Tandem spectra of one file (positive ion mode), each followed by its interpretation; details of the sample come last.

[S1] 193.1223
79.0548   0.515 C6H7+ loss of C6H10O2
81.0340   0.385 C5H5O+ loss of C7H12O
81.0704   0.664 C6H9+ loss of C6H8O2
83.0496   0.132 C5H7O+ loss of C7H10O
91.0547   0.553 C7H7+ loss of C5H10O2
93.0703   1.000 C7H9+ loss of C5H8O2
95.0495   0.241 C6H7O+ loss of C6H10O
95.0859   0.240 C7H11+ loss of C5H6O2
105.0701   0.275 C8H9+ loss of C4H8O2
107.0858   0.221 C8H11+ loss of C4H6O2
119.0856   0.191 C9H11+ loss of C3H6O2
129.0699   0.154 C10H9+ loss of C2H8O2
131.0855   0.331 C10H11+ loss of C2H6O2
133.1011   0.998
135.1167   0.274 C10H15+ loss of C2H2O2
147.1167   0.268 C11H15+ loss of CH2O2
149.1324   0.219 C11H17+ loss of CO2
157.1010   0.288 C12H13+ loss of 2 H2O
159.1167   0.173
175.1116   0.258 C12H15O+ loss of H2O
177.1272   0.130
193.1222   0.447 C12H17O2+ precursor
Which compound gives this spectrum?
Composition C12H17O2+; not identified further. Retention 241 s.

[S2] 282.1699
79.0548   0.031
81.0704   0.050 C6H9+
93.0703   0.044 C7H9+ loss of C8H15NO4
94.0655   0.059 C6H8N+ loss of C9H16O4
95.0859   0.045 C7H11+ loss of C8H13NO4
99.0808   0.039
106.0654   0.050 C7H8N+ loss of C8H16O4
107.0858   0.033
108.0810   0.078 C7H10N+ loss of C8H14O4
109.1014   0.034
140.0704   0.037
152.0705   0.214 C8H10NO2+ loss of C7H14O2
167.1065   0.031
192.1381   0.046 C12H18NO+ loss of C3H6O3
218.1537   0.167 C14H20NO+ loss of CH2O2 + H2O
236.1643   1.000 C14H22NO2+ loss of CH2O2
237.1674   0.190
246.1487   0.032
254.2112   0.081
264.1593   0.125 C15H22NO3+ loss of H2O
264.1957   0.031
282.1700   0.681 C15H24NO4+ precursor
Identity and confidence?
Likely formula C15H23NO4 ([M+H]+, ion C15H24NO4+). Retention 243 s.

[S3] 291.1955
79.0548   0.198 C6H7+
81.0705   0.297 C6H9+
91.0547   0.214 C7H7+
93.0703   0.271 C7H9+ loss of C11H18O3
95.0496   0.264 C6H7O+ loss of C12H20O2
95.0859   0.276 C7H11+ loss of C11H16O3
105.0702   0.261 C8H9+ loss of C10H18O3
107.0858   0.280 C8H11+ loss of C10H16O3
109.0650   0.208 C7H9O+ loss of C11H18O2
119.0857   0.302 C9H11+ loss of C9H16O3
131.0856   0.248 C10H11+ loss of C8H16O3
133.1012   0.334
135.0804   0.261 C9H11O+ loss of C9H16O2
145.1011   0.259 C11H13+ loss of C7H14O3
149.0960   0.298 C10H13O+ loss of C8H14O2
151.1116   0.409
161.0959   0.263 C11H13O+ loss of C7H14O2
245.1897   0.371 C17H25O+ loss of CH2O2
273.1846   1.000 C18H25O2+ loss of H2O
274.1879   0.248
275.2001   0.288
291.1949   0.605 C18H27O3+ precursor
Best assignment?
Level 3: related to the [M+H]+ ion of 8-[3-oxo-2-[(E)-pent-2-enyl]cyclopenten-1-yl]octanoic acid, CCC=CCC1=C(CCCCCCCC(=O)O)CCC1=O, with -H2 (-2.0157 Da). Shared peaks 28, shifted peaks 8. Likely C18H26O3, observed as [M+H]+. Suggests two fewer hydrogens (one more ring or double bond). Treat the relationship as a lead only. Retention 243 s.

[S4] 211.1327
79.0548   0.218 C6H7+ loss of C6H12O3
81.0340   1.000 C5H5O+ loss of C7H14O2
81.0704   0.302 C6H9+ loss of C6H10O3
83.0497   0.324 C5H7O+ loss of C7H12O2
83.0860   0.453 C6H11+ loss of C6H8O3
91.0547   0.248 C7H7+ loss of C5H12O3
93.0703   0.199 C7H9+ loss of C5H10O3
95.0495   0.397 C6H7O+ loss of C6H12O2
95.0859   0.118 C7H11+ loss of C5H8O3
105.0702   0.206 C8H9+ loss of C4H10O3
107.0858   0.121 C8H11+ loss of C4H8O3
111.0807   0.177 C7H11O+ loss of C5H8O2
119.0857   0.214 C9H11+ loss of C3H8O3
121.1013   0.132
129.0699   0.133 C10H9+ loss of C2H10O3
131.0855   0.166 C10H11+ loss of C2H8O3
133.1011   0.182
147.1167   0.219 C11H15+ loss of CH2O2 + H2O
157.1011   0.252 C12H13+ loss of 3 H2O
175.1116   0.285 C12H15O+ loss of 2 H2O
193.1222   0.716 C12H17O2+ loss of H2O
211.1325   0.345 C12H19O3+ precursor
Identity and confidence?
Composition C12H19O3+; not identified further. Retention 246 s.

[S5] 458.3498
81.0704   0.139 C6H9+
93.0703   0.097 C7H9+
95.0860   0.170 C7H11+
99.0809   0.143 C6H11O+
100.1124   0.107 C6H14N+
109.1015   0.148 C8H13+
125.0962   0.102
130.0499   0.096 C5H8NO3+
130.1227   1.000 C7H16NO+
138.1277   0.124 C9H16N+
139.1117   0.214 C9H15O+
146.0811   0.180 C6H12NO3+
146.1175   0.102 C7H16NO2+
172.1330   0.271 C9H18NO2+
173.1174   0.205 C9H17O3+
209.1900   0.185 C14H25O+
250.2163   0.103 C16H28NO+
268.2268   0.244 C16H30NO2+ loss of C9H18O4
286.2373   0.137 C16H32NO3+ loss of C9H16O3
293.2109   0.104
440.3397   0.128
458.3499   0.539 C25H48NO6+ precursor
What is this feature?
Composition C25H48NO6+; not identified further. Retention 245 s.

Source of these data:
Species named by the depositors: Homo sapiens
Instrument: Q Exactive
Preparation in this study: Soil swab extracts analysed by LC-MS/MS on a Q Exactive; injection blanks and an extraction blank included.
Time: 14 days since placement
Treatment: corpse decomposition
Material: soil beneath corpse left hip
Health: post rupture
Setting: pine forest
Data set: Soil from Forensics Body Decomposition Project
